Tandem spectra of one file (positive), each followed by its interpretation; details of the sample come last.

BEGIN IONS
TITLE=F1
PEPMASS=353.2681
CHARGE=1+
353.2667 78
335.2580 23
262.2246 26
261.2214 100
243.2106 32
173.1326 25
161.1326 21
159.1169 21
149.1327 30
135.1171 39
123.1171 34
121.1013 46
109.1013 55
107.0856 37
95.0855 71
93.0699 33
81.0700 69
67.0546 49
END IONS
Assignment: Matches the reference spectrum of MG 18:3: C21H36O4, ion [M+H]+. Retention time: 5.9 min.
Fragment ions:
  67.0546 = C5H7+
  81.0700 = C6H9+
  93.0699 = C7H9+
  95.0855 = C7H11+
  107.0856 = C8H11+
  109.1013 = C8H13+
  121.1013 = C9H13+
  123.1171 = C9H15+
  135.1171 = C10H15+
  149.1327 = C11H17+
  159.1169 = C12H15+
  161.1326 = C12H17+
  173.1326 = C13H17+
  243.2106 = C18H27+
  261.2214 = C18H29O+
  353.2667 = C21H37O4+ precursor

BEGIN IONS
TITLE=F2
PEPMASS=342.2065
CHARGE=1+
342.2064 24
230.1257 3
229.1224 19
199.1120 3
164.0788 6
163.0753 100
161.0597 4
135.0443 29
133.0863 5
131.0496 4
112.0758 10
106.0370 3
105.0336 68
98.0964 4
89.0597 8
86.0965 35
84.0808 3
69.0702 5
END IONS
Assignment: Composition C21H28NO3+; not identified further. Likely class: Benzodioxoles. Estimated probability 1.00. Retention time: 5.5 min.
Fragment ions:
  69.0702 = C5H9+
  86.0965 = C5H12N+
  98.0964 = C6H12N+
  105.0336 = C7H5O+
  112.0758 = C6H10NO+
  135.0443 = C8H7O2+
  161.0597 = C10H9O2+
  163.0753 = C10H11O2+
  229.1224 = C15H17O2+
  342.2064 = C21H28NO3+ precursor

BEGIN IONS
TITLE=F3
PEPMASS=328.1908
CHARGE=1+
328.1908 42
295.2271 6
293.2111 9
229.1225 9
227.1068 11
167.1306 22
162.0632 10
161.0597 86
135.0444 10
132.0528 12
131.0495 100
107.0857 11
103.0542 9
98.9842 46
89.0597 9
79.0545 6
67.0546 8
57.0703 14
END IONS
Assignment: Composition C20H26NO3+; not identified further. Estimated probability 1.00. Retention time: 5.2 min.
Fragment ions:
  57.0703 = C4H9+
  67.0546 = C5H7+
  79.0545 = C6H7+
  103.0542 = C8H7+
  107.0857 = C8H11+
  131.0495 = C9H7O+
  135.0444 = C8H7O2+
  161.0597 = C10H9O2+
  227.1068 = C15H15O2+
  229.1225 = C15H17O2+
  328.1908 = C20H26NO3+ precursor

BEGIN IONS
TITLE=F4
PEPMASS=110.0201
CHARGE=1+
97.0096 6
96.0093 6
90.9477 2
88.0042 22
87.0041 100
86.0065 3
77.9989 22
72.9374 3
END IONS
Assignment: Unknown. Retention time: 5.9 min.

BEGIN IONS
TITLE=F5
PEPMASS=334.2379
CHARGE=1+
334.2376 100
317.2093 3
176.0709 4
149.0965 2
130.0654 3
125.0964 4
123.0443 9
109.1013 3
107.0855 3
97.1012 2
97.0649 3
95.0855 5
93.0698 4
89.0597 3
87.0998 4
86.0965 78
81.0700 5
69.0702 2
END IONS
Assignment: Composition C20H32NO3+; not identified further. Estimated probability 1.00. Retention time: 4.7 min.
Fragment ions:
  81.0700 = C6H9+
  86.0965 = C5H12N+
  93.0698 = C7H9+
  95.0855 = C7H11+
  97.0649 = C6H9O+
  107.0855 = C8H11+
  109.1013 = C8H13+
  123.0443 = C7H7O2+
  125.0964 = C8H13O+
  176.0709 = C10H10NO2+
  334.2376 = C20H32NO3+ precursor

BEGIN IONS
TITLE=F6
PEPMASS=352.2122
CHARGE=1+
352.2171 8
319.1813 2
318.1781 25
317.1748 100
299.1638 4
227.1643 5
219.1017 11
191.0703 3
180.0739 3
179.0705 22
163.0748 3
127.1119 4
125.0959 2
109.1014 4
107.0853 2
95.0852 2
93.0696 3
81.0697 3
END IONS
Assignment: Ion C19H30NO5+, likely [M+NH4]+ of C19H26O5; structure open. Estimated probability 0.96. Retention time: 4.6 min.
Fragment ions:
  109.1014 = C8H13+
  179.0705 = C10H11O3+
  219.1017 = C13H15O3+
  227.1643 = C13H23O3+
  299.1638 = C19H23O3+
  317.1748 = C19H25O4+

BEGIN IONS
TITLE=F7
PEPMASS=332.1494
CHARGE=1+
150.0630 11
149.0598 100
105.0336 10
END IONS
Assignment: C18H18O5, seen as [M+NH4]+; assigned to Diethylene glycol dibenzoate, O=C(OCCOCCOC(=O)c1ccccc1)c1ccccc1. Estimated probability 0.97. Retention time: 5.0 min.
Fragment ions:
  105.0336 = C7H5O+ benzoyl
  149.0598 = C9H9O2+ (piece *CCOC(=O)c1ccccc1)
Ranked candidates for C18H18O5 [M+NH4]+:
  Diethylene glycol dibenzoate, O=C(OCCOCCOC(=O)c1ccccc1)c1ccccc1 (0.97)
  none of these (0.03)

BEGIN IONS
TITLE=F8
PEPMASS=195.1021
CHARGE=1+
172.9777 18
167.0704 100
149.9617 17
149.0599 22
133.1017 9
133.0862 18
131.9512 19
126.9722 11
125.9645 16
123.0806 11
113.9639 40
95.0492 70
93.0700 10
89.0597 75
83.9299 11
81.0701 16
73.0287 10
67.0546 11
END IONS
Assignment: Ion C11H15O3+, likely [M+H]+ of C11H14O3; structure open. Estimated probability 0.98. Retention time: 4.9 min.
Fragment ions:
  67.0546 = C5H7+
  73.0287 = C3H5O2+
  81.0701 = C6H9+
  93.0700 = C7H9+
  95.0492 = C6H7O+
  123.0806 = C8H11O+
  133.1017 = C10H13+
  149.0599 = C9H9O2+
  167.0704 = C9H11O3+
Ranked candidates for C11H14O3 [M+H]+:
  Ethyl 4-ethoxybenzoate, CCOC(=O)c1ccc(OCC)cc1 (0.41)
  none of these (0.59)

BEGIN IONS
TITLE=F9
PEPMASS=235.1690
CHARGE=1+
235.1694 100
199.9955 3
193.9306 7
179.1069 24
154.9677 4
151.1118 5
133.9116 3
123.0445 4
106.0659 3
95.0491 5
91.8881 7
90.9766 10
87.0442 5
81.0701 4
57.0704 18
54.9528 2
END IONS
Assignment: Ion C15H23O2+, likely [M+H]+ of C15H22O2; structure open. Estimated probability 0.94. Retention time: 5.4 min.
Fragment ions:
  57.0704 = C4H9+
  81.0701 = C6H9+
  87.0442 = C4H7O2+
  95.0491 = C6H7O+
  123.0445 = C7H7O2+
  151.1118 = C10H15O+
  179.1069 = C11H15O2+
  235.1694 = C15H23O2+ precursor
Ranked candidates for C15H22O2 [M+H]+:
  3,5-Di-tert-butylsalicylaldehyde, CC(C)(C)c1cc(C=O)c(O)c(C(C)(C)C)c1 (0.30)
  3,5-Ditert-butyl-4-hydroxybenzaldehyde, CC(C)(C)c1cc(C=O)cc(C(C)(C)C)c1O (0.24)
  Petasol, C=C(C)C1CC2(C)C(=CC1=O)CCC(O)C2C (0.04)
  none of these (0.42)

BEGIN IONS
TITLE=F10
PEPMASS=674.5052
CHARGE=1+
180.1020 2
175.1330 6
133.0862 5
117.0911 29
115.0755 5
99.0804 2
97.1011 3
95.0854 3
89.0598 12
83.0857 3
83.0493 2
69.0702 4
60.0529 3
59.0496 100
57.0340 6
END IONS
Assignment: C33H68O12, seen as [M+NH4]+; assigned to PPG (11), CC(O)COC(C)COC(C)COC(C)COC(C)COC(C)COC(C)COC(C)COC(C)COC(C)COC(C)CO. Estimated probability 0.91. Retention time: 4.7 min.
Fragment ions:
  57.0340 = C3H5O+
  59.0496 = C3H7O+
  89.0598 = C4H9O2+ (piece *COC(C)CO)
  115.0755 = C6H11O2+
  117.0911 = C6H13O2+
  133.0862 = C6H13O3+
  175.1330 = C9H19O3+
Ranked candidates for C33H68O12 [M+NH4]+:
  PPG (11), CC(O)COC(C)COC(C)COC(C)COC(C)COC(C)COC(C)COC(C)COC(C)COC(C)COC(C)CO (0.91)
  none of these (0.09)

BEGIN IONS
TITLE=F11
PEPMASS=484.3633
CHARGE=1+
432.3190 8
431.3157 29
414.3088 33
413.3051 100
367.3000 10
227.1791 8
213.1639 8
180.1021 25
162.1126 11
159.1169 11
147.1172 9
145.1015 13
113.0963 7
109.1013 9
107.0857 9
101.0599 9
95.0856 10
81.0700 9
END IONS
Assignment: Composition C27H50NO6+; not identified further. Estimated probability 0.99. Retention time: 4.5 min.
Fragment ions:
  81.0700 = C6H9+
  95.0856 = C7H11+
  101.0599 = C5H9O2+
  107.0857 = C8H11+
  109.1013 = C8H13+
  113.0963 = C7H13O+
  145.1015 = C11H13+
  147.1172 = C11H15+
  159.1169 = C12H15+
  162.1126 = C7H16NO3+
  180.1021 = C10H14NO2+
  213.1639 = C16H21+
  227.1791 = C17H23+
  367.3000 = C26H39O+
  413.3051 = C27H41O3+
  431.3157 = C27H43O4+

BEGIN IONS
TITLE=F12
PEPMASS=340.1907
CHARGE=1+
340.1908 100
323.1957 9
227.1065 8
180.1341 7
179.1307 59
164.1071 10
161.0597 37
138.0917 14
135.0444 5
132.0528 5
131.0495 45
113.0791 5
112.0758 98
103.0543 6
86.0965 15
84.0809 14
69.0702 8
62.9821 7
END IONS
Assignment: Composition C21H26NO3+; not identified further. Estimated probability 0.99. Retention time: 5.4 min.
Fragment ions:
  69.0702 = C5H9+
  84.0809 = C5H10N+
  86.0965 = C5H12N+
  103.0543 = C8H7+
  112.0758 = C6H10NO+
  131.0495 = C9H7O+
  135.0444 = C8H7O2+
  138.0917 = C8H12NO+
  161.0597 = C10H9O2+
  164.1071 = C10H14NO+
  179.1307 = C11H17NO+•
  227.1065 = C15H15O2+
  340.1908 = C21H26NO3+ precursor

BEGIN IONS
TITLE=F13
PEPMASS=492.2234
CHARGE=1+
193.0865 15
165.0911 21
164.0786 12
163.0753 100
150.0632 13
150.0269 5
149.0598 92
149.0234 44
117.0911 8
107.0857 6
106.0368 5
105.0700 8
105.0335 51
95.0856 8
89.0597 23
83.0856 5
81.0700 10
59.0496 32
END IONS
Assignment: Ion C25H34NO9+, likely [M+NH4]+ of C25H30O9; structure open. Estimated probability 0.95. Retention time: 4.7 min.
Fragment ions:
  59.0496 = C3H7O+
  81.0700 = C6H9+
  83.0856 = C6H11+
  89.0597 = C4H9O2+
  95.0856 = C7H11+
  105.0335 = C7H5O+
  105.0700 = C8H9+
  107.0857 = C8H11+
  117.0911 = C6H13O2+
  149.0234 = C8H5O3+
  149.0598 = C9H9O2+
  163.0753 = C10H11O2+
  165.0911 = C10H13O2+
  193.0865 = C11H13O3+

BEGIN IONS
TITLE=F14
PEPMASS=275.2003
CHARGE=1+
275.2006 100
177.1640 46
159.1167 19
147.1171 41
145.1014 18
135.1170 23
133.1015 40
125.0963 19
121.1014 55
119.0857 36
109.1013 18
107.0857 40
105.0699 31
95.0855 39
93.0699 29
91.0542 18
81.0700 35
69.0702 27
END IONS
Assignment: Composition C18H27O2+; not identified further. Estimated probability 1.00. Retention time: 4.5 min.
Fragment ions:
  69.0702 = C5H9+
  81.0700 = C6H9+
  91.0542 = C7H7+
  93.0699 = C7H9+
  95.0855 = C7H11+
  105.0699 = C8H9+
  107.0857 = C8H11+
  109.1013 = C8H13+
  119.0857 = C9H11+
  121.1014 = C9H13+
  125.0963 = C8H13O+
  133.1015 = C10H13+
  135.1170 = C10H15+
  145.1014 = C11H13+
  147.1171 = C11H15+
  159.1167 = C12H15+
  177.1640 = C13H21+
  275.2006 = C18H27O2+ precursor

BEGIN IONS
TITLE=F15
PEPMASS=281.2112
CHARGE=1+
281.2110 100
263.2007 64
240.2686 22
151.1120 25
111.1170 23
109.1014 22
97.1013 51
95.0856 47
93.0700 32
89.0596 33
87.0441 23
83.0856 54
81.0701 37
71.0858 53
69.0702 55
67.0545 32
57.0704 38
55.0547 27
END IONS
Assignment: Composition C17H29O3+; not identified further. Estimated probability 1.00. Retention time: 4.9 min.
Fragment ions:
  55.0547 = C4H7+
  57.0704 = C4H9+
  67.0545 = C5H7+
  69.0702 = C5H9+
  71.0858 = C5H11+
  81.0701 = C6H9+
  83.0856 = C6H11+
  87.0441 = C4H7O2+
  93.0700 = C7H9+
  95.0856 = C7H11+
  97.1013 = C7H13+
  109.1014 = C8H13+
  111.1170 = C8H15+
  151.1120 = C10H15O+
  263.2007 = C17H27O2+
  281.2110 = C17H29O3+ precursor

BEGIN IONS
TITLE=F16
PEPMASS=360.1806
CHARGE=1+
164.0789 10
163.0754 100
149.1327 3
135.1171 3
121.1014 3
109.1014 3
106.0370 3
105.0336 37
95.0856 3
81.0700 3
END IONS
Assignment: Composition C20H26NO5+; not identified further. Likely class: Benzene and substituted derivatives. Estimated probability 0.92. Retention time: 5.8 min.
Fragment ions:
  105.0336 = C7H5O+
  163.0754 = C10H11O2+

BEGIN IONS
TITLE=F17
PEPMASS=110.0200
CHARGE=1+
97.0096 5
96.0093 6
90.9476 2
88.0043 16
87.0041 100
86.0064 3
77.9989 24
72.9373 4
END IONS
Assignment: Unassigned. Retention time: 5.0 min.

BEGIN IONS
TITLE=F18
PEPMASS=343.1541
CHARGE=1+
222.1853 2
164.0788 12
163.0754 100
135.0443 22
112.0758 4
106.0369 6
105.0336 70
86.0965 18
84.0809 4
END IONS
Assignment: No annotation. Retention time: 5.6 min.

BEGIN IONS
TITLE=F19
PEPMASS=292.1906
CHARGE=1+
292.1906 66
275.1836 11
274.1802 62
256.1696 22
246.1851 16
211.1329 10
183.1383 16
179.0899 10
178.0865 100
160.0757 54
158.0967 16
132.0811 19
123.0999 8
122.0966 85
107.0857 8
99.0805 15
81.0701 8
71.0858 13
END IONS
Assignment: Ion C17H26NO3+, likely [M+H]+ of C17H25NO3; structure open. Estimated probability 0.82. Retention time: 5.1 min.
Fragment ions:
  71.0858 = C5H11+
  81.0701 = C6H9+
  99.0805 = C6H11O+
  107.0857 = C8H11+
  122.0966 = C8H12N+
  132.0811 = C9H10N+
  158.0967 = C11H12N+
  160.0757 = C10H10NO+
  178.0865 = C10H12NO2+
  183.1383 = C11H19O2+
  211.1329 = C12H19O3+
  246.1851 = C16H24NO+
  256.1696 = C17H22NO+
  274.1802 = C17H24NO2+
  292.1906 = C17H26NO3+ precursor

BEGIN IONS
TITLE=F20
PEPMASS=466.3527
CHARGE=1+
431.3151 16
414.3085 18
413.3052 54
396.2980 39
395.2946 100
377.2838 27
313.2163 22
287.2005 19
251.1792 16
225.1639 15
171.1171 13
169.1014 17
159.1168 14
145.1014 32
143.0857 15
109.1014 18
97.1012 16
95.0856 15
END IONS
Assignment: Ion C27H48NO5+, likely [M+NH4]+ of C27H44O5; structure open. Likely class: Steroids and steroid derivatives. Estimated probability 0.98. Retention time: 4.7 min.
Fragment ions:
  95.0856 = C7H11+
  97.1012 = C7H13+
  109.1014 = C8H13+
  143.0857 = C11H11+
  145.1014 = C11H13+
  159.1168 = C12H15+
  169.1014 = C13H13+
  171.1171 = C13H15+
  225.1639 = C17H21+
  251.1792 = C19H23+
  377.2838 = C27H37O+
  395.2946 = C27H39O2+
  413.3052 = C27H41O3+
  431.3151 = C27H43O4+
Ranked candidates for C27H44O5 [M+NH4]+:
  3alpha,12alpha-Dihydroxy-7-oxo-5beta-cholestan-26-oic acid, CC(CCCC(C)C1CCC2C3C(=O)CC4CC(O)CCC4(C)C3CC(O)C12C)C(=O)O (0.15)
  CC1(C)CCC(C(C)(O)C2CCC3(O)C4=CCC5CC(O)C(O)CC5(C)C4CCC23C)O1 (0.04)
  none of these (0.81)

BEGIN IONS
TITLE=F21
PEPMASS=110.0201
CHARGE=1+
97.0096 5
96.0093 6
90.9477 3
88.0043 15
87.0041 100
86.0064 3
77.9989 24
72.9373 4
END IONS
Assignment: No annotation. Retention time: 5.2 min.

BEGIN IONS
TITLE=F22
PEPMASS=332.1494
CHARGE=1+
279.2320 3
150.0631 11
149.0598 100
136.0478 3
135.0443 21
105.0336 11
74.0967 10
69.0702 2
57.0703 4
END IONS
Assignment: C18H18O5, seen as [M+NH4]+; assigned to Diethylene glycol dibenzoate, O=C(OCCOCCOC(=O)c1ccccc1)c1ccccc1. Likely class: Benzene and substituted derivatives. Estimated probability 0.94. Retention time: 5.4 min.
Fragment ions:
  105.0336 = C7H5O+ benzoyl
  135.0443 = C8H7O2+ (piece *COC(=O)c1ccccc1)
  149.0598 = C9H9O2+ (piece *CCOC(=O)c1ccccc1)
Ranked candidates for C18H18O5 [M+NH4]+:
  Diethylene glycol dibenzoate, O=C(OCCOCCOC(=O)c1ccccc1)c1ccccc1 (0.94)
  none of these (0.06)

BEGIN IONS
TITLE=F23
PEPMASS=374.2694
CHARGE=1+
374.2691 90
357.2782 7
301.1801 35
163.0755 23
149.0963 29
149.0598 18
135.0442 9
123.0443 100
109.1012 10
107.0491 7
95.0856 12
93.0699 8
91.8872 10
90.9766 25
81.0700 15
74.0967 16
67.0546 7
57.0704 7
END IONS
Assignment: Ion C23H36NO3+, likely [M+H]+ of C23H35NO3; structure open. Likely class: Phenols. Estimated probability 0.93. Retention time: 5.3 min.
Fragment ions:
  57.0704 = C4H9+
  67.0546 = C5H7+
  74.0967 = C4H12N+
  81.0700 = C6H9+
  93.0699 = C7H9+
  95.0856 = C7H11+
  107.0491 = C7H7O+
  109.1012 = C8H13+
  123.0443 = C7H7O2+
  135.0442 = C8H7O2+
  149.0598 = C9H9O2+
  149.0963 = C10H13O+
  163.0755 = C10H11O2+
  301.1801 = C19H25O3+
  374.2691 = C23H36NO3+ precursor
Ranked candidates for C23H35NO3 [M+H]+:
  CC(C)CNC(=O)C=CC=CCCCCCCCCc1ccc(O)c(O)c1 (in silico) (0.20)
  none of these (0.80)

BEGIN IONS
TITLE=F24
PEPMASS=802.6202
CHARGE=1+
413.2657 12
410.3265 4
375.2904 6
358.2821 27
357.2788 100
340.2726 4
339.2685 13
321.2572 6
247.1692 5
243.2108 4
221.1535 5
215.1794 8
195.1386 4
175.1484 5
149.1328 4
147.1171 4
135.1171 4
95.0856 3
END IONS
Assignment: Composition C48H84NO8+; not identified further. This ion alone may not settle the call. Estimated probability 0.97. Retention time: 5.0 min.
Fragment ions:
  135.1171 = C10H15+
  175.1484 = C13H19+
  215.1794 = C16H23+
  221.1535 = C14H21O2+
  247.1692 = C16H23O2+
  321.2572 = C24H33+
  339.2685 = C24H35O+
  357.2788 = C24H37O2+
  375.2904 = C24H39O3+

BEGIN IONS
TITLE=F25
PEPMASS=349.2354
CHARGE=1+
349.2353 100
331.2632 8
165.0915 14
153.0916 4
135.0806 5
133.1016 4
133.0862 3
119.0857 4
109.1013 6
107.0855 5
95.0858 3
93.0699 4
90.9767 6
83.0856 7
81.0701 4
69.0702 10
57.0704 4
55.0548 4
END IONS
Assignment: Composition C19H34NaO4+; not identified further. This ion alone may not settle the call. Estimated probability 0.92. Retention time: 5.3 min.
Fragment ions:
  55.0548 = C4H7+
  57.0704 = C4H9+
  69.0702 = C5H9+
  81.0701 = C6H9+
  83.0856 = C6H11+
  93.0699 = C7H9+
  95.0858 = C7H11+
  107.0855 = C8H11+
  109.1013 = C8H13+
  119.0857 = C9H11+
  133.1016 = C10H13+
  135.0806 = C9H11O+
  153.0916 = C9H13O2+
  165.0915 = C10H13O2+
  349.2353 = C19H34NaO4+ precursor

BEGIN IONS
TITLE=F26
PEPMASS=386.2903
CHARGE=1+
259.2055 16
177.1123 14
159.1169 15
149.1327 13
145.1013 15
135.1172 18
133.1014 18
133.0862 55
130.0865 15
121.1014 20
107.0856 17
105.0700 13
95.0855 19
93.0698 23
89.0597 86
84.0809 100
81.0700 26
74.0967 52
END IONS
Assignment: Ion formula probably C21H40NO5+. Estimated probability 0.52. Retention time: 5.1 min.
Fragment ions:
  81.0700 = C6H9+
  93.0698 = C7H9+
  95.0855 = C7H11+
  105.0700 = C8H9+
  107.0856 = C8H11+
  121.1014 = C9H13+
  133.1014 = C10H13+
  135.1172 = C10H15+
  145.1013 = C11H13+
  149.1327 = C11H17+
  159.1169 = C12H15+
  259.2055 = C18H27O+

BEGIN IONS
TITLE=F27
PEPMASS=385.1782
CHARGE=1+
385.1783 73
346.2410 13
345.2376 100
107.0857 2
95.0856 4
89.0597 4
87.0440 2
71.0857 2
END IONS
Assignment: No annotation. Retention time: 5.9 min.

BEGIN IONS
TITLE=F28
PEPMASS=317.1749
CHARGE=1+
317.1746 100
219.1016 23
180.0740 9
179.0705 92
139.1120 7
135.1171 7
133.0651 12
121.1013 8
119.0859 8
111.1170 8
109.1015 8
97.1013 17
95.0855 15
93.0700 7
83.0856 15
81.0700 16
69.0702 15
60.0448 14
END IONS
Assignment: Composition C19H25O4+; not identified further. Estimated probability 0.99. Retention time: 4.6 min.
Fragment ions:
  69.0702 = C5H9+
  81.0700 = C6H9+
  83.0856 = C6H11+
  93.0700 = C7H9+
  95.0855 = C7H11+
  97.1013 = C7H13+
  109.1015 = C8H13+
  111.1170 = C8H15+
  119.0859 = C9H11+
  121.1013 = C9H13+
  133.0651 = C9H9O+
  135.1171 = C10H15+
  139.1120 = C9H15O+
  179.0705 = C10H11O3+
  219.1016 = C13H15O3+
  317.1746 = C19H25O4+ precursor

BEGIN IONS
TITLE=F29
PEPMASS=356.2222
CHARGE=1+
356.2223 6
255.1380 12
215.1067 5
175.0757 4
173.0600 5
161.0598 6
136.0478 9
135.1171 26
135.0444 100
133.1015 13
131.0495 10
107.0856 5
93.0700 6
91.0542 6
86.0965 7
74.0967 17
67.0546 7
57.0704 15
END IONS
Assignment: Composition C22H30NO3+; not identified further. Estimated probability 1.00. Retention time: 5.7 min.
Fragment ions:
  57.0704 = C4H9+
  67.0546 = C5H7+
  74.0967 = C4H12N+
  86.0965 = C5H12N+
  91.0542 = C7H7+
  93.0700 = C7H9+
  107.0856 = C8H11+
  131.0495 = C9H7O+
  133.1015 = C10H13+
  135.0444 = C8H7O2+
  135.1171 = C10H15+
  161.0598 = C10H9O2+
  173.0600 = C11H9O2+
  175.0757 = C11H11O2+
  215.1067 = C14H15O2+
  255.1380 = C17H19O2+
  356.2223 = C22H30NO3+ precursor

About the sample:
Organism or sample type: Homo sapiens
Acquired on: Q Exactive
Study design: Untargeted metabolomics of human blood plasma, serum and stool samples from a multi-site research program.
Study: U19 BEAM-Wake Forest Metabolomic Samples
